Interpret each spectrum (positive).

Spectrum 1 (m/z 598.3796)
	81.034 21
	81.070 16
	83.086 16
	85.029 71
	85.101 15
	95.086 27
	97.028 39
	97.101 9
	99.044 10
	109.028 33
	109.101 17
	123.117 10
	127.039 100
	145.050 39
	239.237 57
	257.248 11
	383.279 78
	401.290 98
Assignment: Ion C28H56NO12+, likely [M+NH4]+ of C28H52O12; structure open. Retention time: 5.0 min.
Assigned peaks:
  81.034 = C5H5O+
  81.070 = C6H9+
  83.086 = C6H11+
  85.029 = C4H5O2+
  85.101 = C6H13+
  95.086 = C7H11+
  97.028 = C5H5O2+
  97.101 = C7H13+
  99.044 = C5H7O2+
  109.028 = C6H5O2+
  109.101 = C8H13+
  123.117 = C9H15+
  127.039 = C6H7O3+
  145.050 = C6H9O4+
  239.237 = C16H31O+
  257.248 = C16H33O2+
  401.290 = C22H41O6+

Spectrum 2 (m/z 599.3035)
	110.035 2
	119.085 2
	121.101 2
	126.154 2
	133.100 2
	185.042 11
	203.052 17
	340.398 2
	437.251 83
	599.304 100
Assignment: Ion C28H48NaO12+, likely [M+Na]+ of C28H48O12; structure open. Retention time: 4.4 min.
Assigned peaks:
  185.042 = C6H10NaO5+
  203.052 = C6H12NaO6+
  437.251 = C22H38NaO7+
  599.304 = precursor
Structure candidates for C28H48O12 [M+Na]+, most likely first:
  CCCCCCCCCCCCCCCC(=O)OCC(O)C1OC(=O)C(OC2OC(CO)C(O)C(O)C2O)=C1O: 18%
  CCCCCC=CCC=CCCCCCC(=O)OCC1OC(CO)(OC2OC(CO)C(O)C(O)C2O)C(O)C1O: 8%
  CCCCCC=CCC=CCCCCCC(=O)OCC1OC(OC2(CO)OC(CO)C(O)C2O)C(O)C(O)C1O (in silico): 3%
  something else: 71%

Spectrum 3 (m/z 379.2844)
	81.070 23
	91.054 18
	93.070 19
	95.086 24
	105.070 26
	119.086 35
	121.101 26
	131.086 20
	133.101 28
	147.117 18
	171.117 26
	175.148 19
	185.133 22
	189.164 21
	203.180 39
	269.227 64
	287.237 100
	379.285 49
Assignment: Composition C23H39O4+; not identified further. Class: Glycerolipids. Retention time: 5.1 min.
Assigned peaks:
  81.070 = C6H9+
  91.054 = C7H7+
  93.070 = C7H9+
  95.086 = C7H11+
  105.070 = C8H9+
  119.086 = C9H11+
  131.086 = C10H11+
  133.101 = C10H13+
  147.117 = C11H15+
  171.117 = C13H15+
  175.148 = C13H19+
  185.133 = C14H17+
  189.164 = C14H21+
  203.180 = C15H23+
  269.227 = C20H29+
  287.237 = C20H31O+ (C3H8O3 lost)
  379.285 = precursor

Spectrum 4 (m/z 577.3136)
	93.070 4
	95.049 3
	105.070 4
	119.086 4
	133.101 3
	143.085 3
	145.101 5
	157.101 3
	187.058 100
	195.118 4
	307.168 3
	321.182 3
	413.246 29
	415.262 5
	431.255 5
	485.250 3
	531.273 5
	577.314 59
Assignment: Ion C33H46NaO7+, likely [M+Na]+ of C33H46O7; structure open. Retention time: 4.8 min.
Assigned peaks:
  105.070 = C8H9+
  119.086 = C9H11+
  145.101 = C11H13+
  187.058 = C6H12NaO5+
  413.246 = C27H34NaO2+
  415.262 = C27H36NaO2+
  431.255 = C27H36NaO3+
  531.273 = C31H40NaO6+ (C2H6O lost)
  577.314 = precursor

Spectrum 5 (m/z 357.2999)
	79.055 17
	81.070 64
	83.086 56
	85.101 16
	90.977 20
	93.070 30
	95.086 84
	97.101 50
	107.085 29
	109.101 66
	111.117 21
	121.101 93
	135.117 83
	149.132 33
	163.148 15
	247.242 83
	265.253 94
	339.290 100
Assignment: [M+H]+ of MG 18:1, C21H40O4; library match, given at the level the spectrum supports. Retention time: 4.9 min.
Assigned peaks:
  81.070 = C6H9+
  83.086 = C6H11+
  85.101 = C6H13+
  93.070 = C7H9+
  95.086 = C7H11+
  97.101 = C7H13+
  107.085 = C8H11+
  109.101 = C8H13+
  111.117 = C8H15+
  135.117 = C10H15+
  149.132 = C11H17+
  163.148 = C12H19+
  247.242 = C18H31+
  265.253 = C18H33O+ (C3H8O3 lost)
  339.290 = C21H39O3+ (H2O lost)

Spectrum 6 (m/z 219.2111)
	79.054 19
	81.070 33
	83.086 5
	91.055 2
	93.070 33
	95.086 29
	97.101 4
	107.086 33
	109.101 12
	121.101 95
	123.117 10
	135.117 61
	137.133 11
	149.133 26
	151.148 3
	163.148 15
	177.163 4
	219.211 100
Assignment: Composition C16H27+; not identified further. Possibly formed in the source. Retention time: 4.8 min.
Assigned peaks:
  79.054 = C6H7+
  81.070 = C6H9+
  83.086 = C6H11+
  93.070 = C7H9+
  95.086 = C7H11+
  107.086 = C8H11+
  109.101 = C8H13+
  123.117 = C9H15+ (C7H12 lost)
  135.117 = C10H15+ (C6H12 lost)
  137.133 = C10H17+ (C6H10 lost)
  149.133 = C11H17+ (C5H10 lost)
  163.148 = C12H19+ (C4H8 lost)
  177.163 = C13H21+ (C3H6 lost)
  219.211 = precursor

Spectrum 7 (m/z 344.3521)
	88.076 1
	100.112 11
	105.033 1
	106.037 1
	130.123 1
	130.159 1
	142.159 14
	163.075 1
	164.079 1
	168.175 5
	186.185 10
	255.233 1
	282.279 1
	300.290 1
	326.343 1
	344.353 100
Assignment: Ion C21H46NO2+, likely [M+H]+ of C21H45NO2; structure open. Retention time: 5.1 min.
Assigned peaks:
  100.112 = C6H14N+
  130.123 = C7H16NO+
  130.159 = C8H20N+
  142.159 = C9H20N+
  168.175 = C11H22N+
  186.185 = C11H24NO+
  282.279 = C18H36NO+ (C3H10O lost)
  300.290 = C18H38NO2+ (C3H8 lost)
  326.343 = C21H44NO+ (H2O lost)
  344.353 = precursor
Structure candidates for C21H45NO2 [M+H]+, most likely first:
  CCCCCCCCCCOCC(O)CN(CCCC)CCCC (in silico): 11%
  something else: 89%

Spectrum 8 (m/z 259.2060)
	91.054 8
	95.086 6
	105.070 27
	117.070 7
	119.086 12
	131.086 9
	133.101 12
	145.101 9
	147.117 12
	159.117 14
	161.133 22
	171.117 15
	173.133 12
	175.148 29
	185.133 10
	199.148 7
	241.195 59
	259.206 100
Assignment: Composition C18H27O+; not identified further. Class: Fatty Acyls. Retention time: 4.6 min.
Assigned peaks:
  91.054 = C7H7+
  95.086 = C7H11+
  105.070 = C8H9+
  117.070 = C9H9+
  119.086 = C9H11+
  131.086 = C10H11+
  133.101 = C10H13+
  145.101 = C11H13+
  147.117 = C11H15+
  159.117 = C12H15+
  161.133 = C12H17+ (C6H10O lost)
  171.117 = C13H15+ (C5H12O lost)
  173.133 = C13H17+ (C5H10O lost)
  175.148 = C13H19+ (C5H8O lost)
  185.133 = C14H17+ (C4H10O lost)
  199.148 = C15H19+ (C3H8O lost)
  241.195 = C18H25+ (H2O lost)
  259.206 = precursor

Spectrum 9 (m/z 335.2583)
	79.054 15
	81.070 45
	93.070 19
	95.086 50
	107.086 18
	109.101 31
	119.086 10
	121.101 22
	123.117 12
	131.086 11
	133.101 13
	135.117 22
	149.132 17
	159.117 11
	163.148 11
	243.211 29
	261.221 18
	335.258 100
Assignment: Composition C21H35O3+; not identified further. Retention time: 4.7 min.
Assigned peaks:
  79.054 = C6H7+
  81.070 = C6H9+
  93.070 = C7H9+
  95.086 = C7H11+
  107.086 = C8H11+
  109.101 = C8H13+
  119.086 = C9H11+
  123.117 = C9H15+
  131.086 = C10H11+
  133.101 = C10H13+
  135.117 = C10H15+
  149.132 = C11H17+
  159.117 = C12H15+
  163.148 = C12H19+
  243.211 = C18H27+ (C3H8O3 lost)
  261.221 = C18H29O+ (C3H6O2 lost)
  335.258 = precursor

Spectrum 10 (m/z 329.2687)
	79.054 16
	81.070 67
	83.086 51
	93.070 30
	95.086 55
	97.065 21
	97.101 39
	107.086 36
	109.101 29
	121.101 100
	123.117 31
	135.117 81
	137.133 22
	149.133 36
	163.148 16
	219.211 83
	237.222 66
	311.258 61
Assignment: Composition C19H37O4+; not identified further. Class: Glycerolipids. Retention time: 4.8 min.
Assigned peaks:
  79.054 = C6H7+
  81.070 = C6H9+
  83.086 = C6H11+
  93.070 = C7H9+
  95.086 = C7H11+
  97.065 = C6H9O+
  97.101 = C7H13+
  107.086 = C8H11+
  109.101 = C8H13+
  123.117 = C9H15+
  135.117 = C10H15+
  137.133 = C10H17+
  149.133 = C11H17+
  163.148 = C12H19+
  219.211 = C16H27+
  237.222 = C16H29O+ (C3H8O3 lost)
  311.258 = C19H35O3+ (H2O lost)

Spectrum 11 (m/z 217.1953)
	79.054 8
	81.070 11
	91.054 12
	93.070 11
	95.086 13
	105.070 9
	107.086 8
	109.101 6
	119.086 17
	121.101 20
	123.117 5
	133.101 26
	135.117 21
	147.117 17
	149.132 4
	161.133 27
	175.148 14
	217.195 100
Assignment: Composition C16H25+; not identified further. Retention time: 4.6 min.
Assigned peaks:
  79.054 = C6H7+
  81.070 = C6H9+
  91.054 = C7H7+
  93.070 = C7H9+
  95.086 = C7H11+
  105.070 = C8H9+
  107.086 = C8H11+
  109.101 = C8H13+
  119.086 = C9H11+ (C7H14 lost)
  123.117 = C9H15+ (C7H10 lost)
  133.101 = C10H13+ (C6H12 lost)
  135.117 = C10H15+ (C6H10 lost)
  147.117 = C11H15+ (C5H10 lost)
  149.132 = C11H17+ (C5H8 lost)
  161.133 = C12H17+ (C4H8 lost)
  175.148 = C13H19+ (C3H6 lost)
  217.195 = precursor

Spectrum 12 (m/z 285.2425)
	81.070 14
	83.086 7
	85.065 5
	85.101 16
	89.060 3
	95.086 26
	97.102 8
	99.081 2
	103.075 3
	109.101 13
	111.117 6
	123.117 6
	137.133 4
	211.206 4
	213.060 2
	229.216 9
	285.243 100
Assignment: Composition C17H33O3+; not identified further. Retention time: 4.7 min.
Assigned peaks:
  81.070 = C6H9+
  83.086 = C6H11+
  85.065 = C5H9O+
  85.101 = C6H13+
  95.086 = C7H11+
  97.102 = C7H13+
  99.081 = C6H11O+
  103.075 = C5H11O2+
  109.101 = C8H13+
  111.117 = C8H15+
  123.117 = C9H15+
  137.133 = C10H17+
  211.206 = C14H27O+ (C3H6O2 lost)
  229.216 = C14H29O2+ (C3H4O lost)
  285.243 = precursor

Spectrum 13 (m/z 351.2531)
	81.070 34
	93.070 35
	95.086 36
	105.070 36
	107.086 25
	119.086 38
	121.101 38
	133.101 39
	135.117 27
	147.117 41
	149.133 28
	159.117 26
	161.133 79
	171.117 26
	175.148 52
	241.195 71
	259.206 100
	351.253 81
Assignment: Composition C21H35O4+; not identified further. Retention time: 4.5 min.
Assigned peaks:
  81.070 = C6H9+
  93.070 = C7H9+
  95.086 = C7H11+
  105.070 = C8H9+
  107.086 = C8H11+
  119.086 = C9H11+
  133.101 = C10H13+
  135.117 = C10H15+
  147.117 = C11H15+
  149.133 = C11H17+
  159.117 = C12H15+
  161.133 = C12H17+
  171.117 = C13H15+
  175.148 = C13H19+
  241.195 = C18H25+
  259.206 = C18H27O+ (C3H8O3 lost)
  351.253 = precursor

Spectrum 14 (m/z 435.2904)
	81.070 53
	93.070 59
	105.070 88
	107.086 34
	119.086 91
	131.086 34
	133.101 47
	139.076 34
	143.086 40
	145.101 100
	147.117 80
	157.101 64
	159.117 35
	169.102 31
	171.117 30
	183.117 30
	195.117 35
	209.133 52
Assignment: Composition C29H39O3+; not identified further. Retention time: 4.6 min.
Assigned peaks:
  81.070 = C6H9+
  93.070 = C7H9+
  105.070 = C8H9+
  107.086 = C8H11+
  119.086 = C9H11+
  131.086 = C10H11+
  133.101 = C10H13+
  139.076 = C8H11O2+
  143.086 = C11H11+
  145.101 = C11H13+
  147.117 = C11H15+
  157.101 = C12H13+
  159.117 = C12H15+
  169.102 = C13H13+
  171.117 = C13H15+
  183.117 = C14H15+
  195.117 = C15H15+
  209.133 = C16H17+

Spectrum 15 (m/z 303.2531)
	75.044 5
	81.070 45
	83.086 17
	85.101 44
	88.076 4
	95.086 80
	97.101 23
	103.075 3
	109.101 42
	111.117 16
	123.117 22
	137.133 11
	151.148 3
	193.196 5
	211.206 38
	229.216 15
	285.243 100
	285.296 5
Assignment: C17H34O4, [M+H]+: MG 14:0 or an isomer (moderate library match). Class: monoacylglycerol. Retention time: 4.7 min.
Assigned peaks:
  75.044 = C3H7O2+
  81.070 = C6H9+
  83.086 = C6H11+
  85.101 = C6H13+
  95.086 = C7H11+
  97.101 = C7H13+
  109.101 = C8H13+
  111.117 = C8H15+
  123.117 = C9H15+
  137.133 = C10H17+
  193.196 = C14H25+
  211.206 = C14H27O+ (C3H8O3 lost)
  229.216 = C14H29O2+ (C3H6O2 lost)
  285.243 = C17H33O3+ (H2O lost)

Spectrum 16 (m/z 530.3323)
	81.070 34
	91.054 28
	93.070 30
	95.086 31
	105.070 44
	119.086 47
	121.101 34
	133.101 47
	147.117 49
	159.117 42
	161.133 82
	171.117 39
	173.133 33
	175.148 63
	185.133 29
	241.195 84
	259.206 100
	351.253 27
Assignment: Ion C27H48NO9+, likely [M+NH4]+ of C27H44O9; structure open. Retention time: 4.6 min.
Assigned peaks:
  81.070 = C6H9+
  91.054 = C7H7+
  93.070 = C7H9+
  95.086 = C7H11+
  105.070 = C8H9+
  119.086 = C9H11+
  133.101 = C10H13+
  147.117 = C11H15+
  159.117 = C12H15+
  161.133 = C12H17+
  171.117 = C13H15+
  173.133 = C13H17+
  175.148 = C13H19+
  185.133 = C14H17+
  241.195 = C18H25+
  259.206 = C18H27O+
  351.253 = C21H35O4+

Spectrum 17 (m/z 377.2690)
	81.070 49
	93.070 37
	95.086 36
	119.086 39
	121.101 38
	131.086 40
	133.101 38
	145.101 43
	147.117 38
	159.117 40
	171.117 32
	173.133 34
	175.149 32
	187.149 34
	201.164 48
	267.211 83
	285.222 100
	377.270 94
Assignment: Composition C23H37O4+; not identified further. Retention time: 4.7 min.
Assigned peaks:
  81.070 = C6H9+
  93.070 = C7H9+
  95.086 = C7H11+
  119.086 = C9H11+
  131.086 = C10H11+
  133.101 = C10H13+
  145.101 = C11H13+
  147.117 = C11H15+
  159.117 = C12H15+
  171.117 = C13H15+
  173.133 = C13H17+
  175.149 = C13H19+
  187.149 = C14H19+
  201.164 = C15H21+
  267.211 = C20H27+
  285.222 = C20H29O+ (C3H8O3 lost)
  377.270 = precursor

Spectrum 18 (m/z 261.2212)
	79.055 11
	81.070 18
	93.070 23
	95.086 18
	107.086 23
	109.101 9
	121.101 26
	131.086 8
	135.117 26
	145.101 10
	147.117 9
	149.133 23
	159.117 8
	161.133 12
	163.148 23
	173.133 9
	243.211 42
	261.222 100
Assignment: Composition C18H29O+; not identified further. Class: Fatty Acyls. Retention time: 4.8 min.
Assigned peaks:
  79.055 = C6H7+
  81.070 = C6H9+
  93.070 = C7H9+
  95.086 = C7H11+
  107.086 = C8H11+
  109.101 = C8H13+
  131.086 = C10H11+
  135.117 = C10H15+
  145.101 = C11H13+
  147.117 = C11H15+
  149.133 = C11H17+
  159.117 = C12H15+
  161.133 = C12H17+
  163.148 = C12H19+ (C6H10O lost)
  173.133 = C13H17+ (C5H12O lost)
  243.211 = C18H27+ (H2O lost)
  261.222 = precursor

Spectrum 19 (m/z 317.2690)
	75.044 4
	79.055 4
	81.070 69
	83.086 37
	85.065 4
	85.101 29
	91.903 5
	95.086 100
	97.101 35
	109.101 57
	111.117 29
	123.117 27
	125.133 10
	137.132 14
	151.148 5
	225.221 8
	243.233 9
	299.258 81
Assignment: [M+H]+ of MG 15:0, C18H36O4. Retention time: 4.9 min.
Assigned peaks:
  75.044 = C3H7O2+
  81.070 = C6H9+
  83.086 = C6H11+
  85.101 = C6H13+
  95.086 = C7H11+
  97.101 = C7H13+
  109.101 = C8H13+
  111.117 = C8H15+
  123.117 = C9H15+
  125.133 = C9H17+
  137.132 = C10H17+
  151.148 = C11H19+
  225.221 = C15H29O+ (C3H8O3 lost)
  243.233 = C15H31O2+ (C3H6O2 lost)
  299.258 = C18H35O3+ (H2O lost)

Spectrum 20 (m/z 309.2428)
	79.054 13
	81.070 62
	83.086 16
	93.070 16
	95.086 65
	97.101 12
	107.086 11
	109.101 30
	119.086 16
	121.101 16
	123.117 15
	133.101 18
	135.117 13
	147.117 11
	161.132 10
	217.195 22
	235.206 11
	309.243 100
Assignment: Composition C19H33O3+; not identified further. Retention time: 4.5 min.
Assigned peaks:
  79.054 = C6H7+
  81.070 = C6H9+
  83.086 = C6H11+
  93.070 = C7H9+
  95.086 = C7H11+
  97.101 = C7H13+
  107.086 = C8H11+
  109.101 = C8H13+
  119.086 = C9H11+
  123.117 = C9H15+
  133.101 = C10H13+
  135.117 = C10H15+
  147.117 = C11H15+
  161.132 = C12H17+
  217.195 = C16H25+ (C3H8O3 lost)
  235.206 = C16H27O+ (C3H6O2 lost)
  309.243 = precursor

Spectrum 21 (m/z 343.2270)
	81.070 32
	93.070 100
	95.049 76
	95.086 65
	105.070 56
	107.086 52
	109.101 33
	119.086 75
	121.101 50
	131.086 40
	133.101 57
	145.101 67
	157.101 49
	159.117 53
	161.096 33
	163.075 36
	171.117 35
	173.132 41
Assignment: Composition C22H31O3+; not identified further. Retention time: 4.6 min.
Assigned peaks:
  81.070 = C6H9+
  93.070 = C7H9+
  95.049 = C6H7O+
  95.086 = C7H11+
  105.070 = C8H9+
  107.086 = C8H11+
  109.101 = C8H13+
  119.086 = C9H11+
  131.086 = C10H11+
  133.101 = C10H13+
  145.101 = C11H13+
  157.101 = C12H13+
  159.117 = C12H15+
  161.096 = C11H13O+
  163.075 = C10H11O2+
  171.117 = C13H15+
  173.132 = C13H17+

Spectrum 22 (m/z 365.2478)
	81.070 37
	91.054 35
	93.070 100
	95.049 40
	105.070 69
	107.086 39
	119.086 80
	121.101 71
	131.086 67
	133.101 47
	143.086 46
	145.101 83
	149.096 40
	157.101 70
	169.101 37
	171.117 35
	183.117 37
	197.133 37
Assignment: Composition C25H33O2+; not identified further. Retention time: 4.7 min.
Assigned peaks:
  81.070 = C6H9+
  91.054 = C7H7+
  93.070 = C7H9+
  95.049 = C6H7O+
  105.070 = C8H9+
  107.086 = C8H11+
  119.086 = C9H11+
  131.086 = C10H11+
  133.101 = C10H13+
  143.086 = C11H11+
  145.101 = C11H13+
  149.096 = C10H13O+
  157.101 = C12H13+
  169.101 = C13H13+
  171.117 = C13H15+
  183.117 = C14H15+
  197.133 = C15H17+

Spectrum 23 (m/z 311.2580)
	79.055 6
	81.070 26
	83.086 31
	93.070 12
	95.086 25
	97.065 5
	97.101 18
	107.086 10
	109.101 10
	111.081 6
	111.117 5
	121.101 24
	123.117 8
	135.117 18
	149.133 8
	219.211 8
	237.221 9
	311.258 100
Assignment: Composition C19H35O3+; not identified further. Class: Glycerolipids. Retention time: 4.8 min.
Assigned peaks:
  79.055 = C6H7+
  81.070 = C6H9+
  83.086 = C6H11+
  93.070 = C7H9+
  95.086 = C7H11+
  97.065 = C6H9O+
  97.101 = C7H13+
  107.086 = C8H11+
  109.101 = C8H13+
  111.081 = C7H11O+
  111.117 = C8H15+
  123.117 = C9H15+
  135.117 = C10H15+
  149.133 = C11H17+
  219.211 = C16H27+ (C3H8O3 lost)
  237.221 = C16H29O+ (C3H6O2 lost)
  311.258 = precursor

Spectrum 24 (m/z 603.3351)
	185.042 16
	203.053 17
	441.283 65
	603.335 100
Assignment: Ion C28H52NaO12+, likely [M+Na]+ of C28H52O12; structure open. Retention time: 5.0 min.
Assigned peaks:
  185.042 = C6H10NaO5+
  203.053 = C6H12NaO6+
  441.283 = C22H42NaO7+
  603.335 = precursor

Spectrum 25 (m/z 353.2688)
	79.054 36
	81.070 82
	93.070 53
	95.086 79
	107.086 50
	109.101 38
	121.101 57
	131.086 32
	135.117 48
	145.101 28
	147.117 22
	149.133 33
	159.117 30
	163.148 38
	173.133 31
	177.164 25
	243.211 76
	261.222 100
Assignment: Composition C21H37O4+; not identified further. Class: Fatty Acyls. Retention time: 4.7 min.
Assigned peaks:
  79.054 = C6H7+
  81.070 = C6H9+
  93.070 = C7H9+
  95.086 = C7H11+
  107.086 = C8H11+
  109.101 = C8H13+
  131.086 = C10H11+
  135.117 = C10H15+
  145.101 = C11H13+
  147.117 = C11H15+
  149.133 = C11H17+
  159.117 = C12H15+
  163.148 = C12H19+
  173.133 = C13H17+
  177.164 = C13H21+
  243.211 = C18H27+
  261.222 = C18H29O+ (C3H8O3 lost)

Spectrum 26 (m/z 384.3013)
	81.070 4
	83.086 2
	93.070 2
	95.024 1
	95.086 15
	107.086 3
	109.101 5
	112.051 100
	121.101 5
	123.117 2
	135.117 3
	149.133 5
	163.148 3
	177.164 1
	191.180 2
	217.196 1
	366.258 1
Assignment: Ion C24H38N3O+, likely [M+H]+ of C24H37N3O; structure open. Retention time: 4.7 min.
Assigned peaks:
  81.070 = C6H9+
  95.086 = C7H11+
  109.101 = C8H13+
  112.051 = C4H6N3O+
  149.133 = C11H17+

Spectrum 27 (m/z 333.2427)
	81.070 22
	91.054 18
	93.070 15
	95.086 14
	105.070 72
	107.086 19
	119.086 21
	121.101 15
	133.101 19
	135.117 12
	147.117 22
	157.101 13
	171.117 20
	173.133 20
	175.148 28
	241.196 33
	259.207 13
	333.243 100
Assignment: Composition C21H33O3+; not identified further. Retention time: 4.6 min.
Assigned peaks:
  81.070 = C6H9+
  91.054 = C7H7+
  93.070 = C7H9+
  95.086 = C7H11+
  105.070 = C8H9+
  107.086 = C8H11+
  119.086 = C9H11+
  133.101 = C10H13+
  135.117 = C10H15+
  147.117 = C11H15+
  157.101 = C12H13+
  171.117 = C13H15+
  173.133 = C13H17+
  175.148 = C13H19+
  241.196 = C18H25+ (C3H8O3 lost)
  259.207 = C18H27O+ (C3H6O2 lost)
  333.243 = precursor

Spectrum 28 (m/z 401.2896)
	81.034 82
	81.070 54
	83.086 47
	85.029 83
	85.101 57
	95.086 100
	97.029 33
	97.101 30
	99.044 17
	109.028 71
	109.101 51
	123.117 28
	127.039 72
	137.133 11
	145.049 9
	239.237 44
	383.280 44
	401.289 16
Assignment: Composition C22H41O6+; not identified further. Retention time: 5.0 min.
Assigned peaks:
  81.034 = C5H5O+
  81.070 = C6H9+
  83.086 = C6H11+
  85.029 = C4H5O2+
  85.101 = C6H13+
  95.086 = C7H11+
  97.029 = C5H5O2+
  97.101 = C7H13+
  99.044 = C5H7O2+
  109.028 = C6H5O2+
  109.101 = C8H13+
  123.117 = C9H15+
  127.039 = C6H7O3+
  137.133 = C10H17+
  145.049 = C6H9O4+
  239.237 = C16H31O+
  383.280 = C22H39O5+ (H2O lost)
  401.289 = precursor

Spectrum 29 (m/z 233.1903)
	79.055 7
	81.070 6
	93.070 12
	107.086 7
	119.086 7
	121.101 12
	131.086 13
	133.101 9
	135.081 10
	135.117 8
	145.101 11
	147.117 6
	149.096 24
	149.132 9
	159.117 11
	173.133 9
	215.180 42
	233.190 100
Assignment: Composition C16H25O+; not identified further. Possibly formed in the source. Retention time: 4.5 min.
Assigned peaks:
  79.055 = C6H7+
  81.070 = C6H9+
  93.070 = C7H9+
  107.086 = C8H11+
  119.086 = C9H11+
  131.086 = C10H11+
  133.101 = C10H13+
  135.081 = C9H11O+ (C7H14 lost)
  135.117 = C10H15+ (C6H10O lost)
  145.101 = C11H13+ (C5H12O lost)
  147.117 = C11H15+ (C5H10O lost)
  149.096 = C10H13O+ (C6H12 lost)
  149.132 = C11H17+ (C5H8O lost)
  159.117 = C12H15+ (C4H10O lost)
  173.133 = C13H17+ (C3H8O lost)
  215.180 = C16H23+ (H2O lost)
  233.190 = precursor

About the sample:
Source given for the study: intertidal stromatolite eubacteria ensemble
Mass spectrometer: Q Exactive
Preparation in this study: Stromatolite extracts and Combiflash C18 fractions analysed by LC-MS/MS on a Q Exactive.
Setting: intertidal pool
Project: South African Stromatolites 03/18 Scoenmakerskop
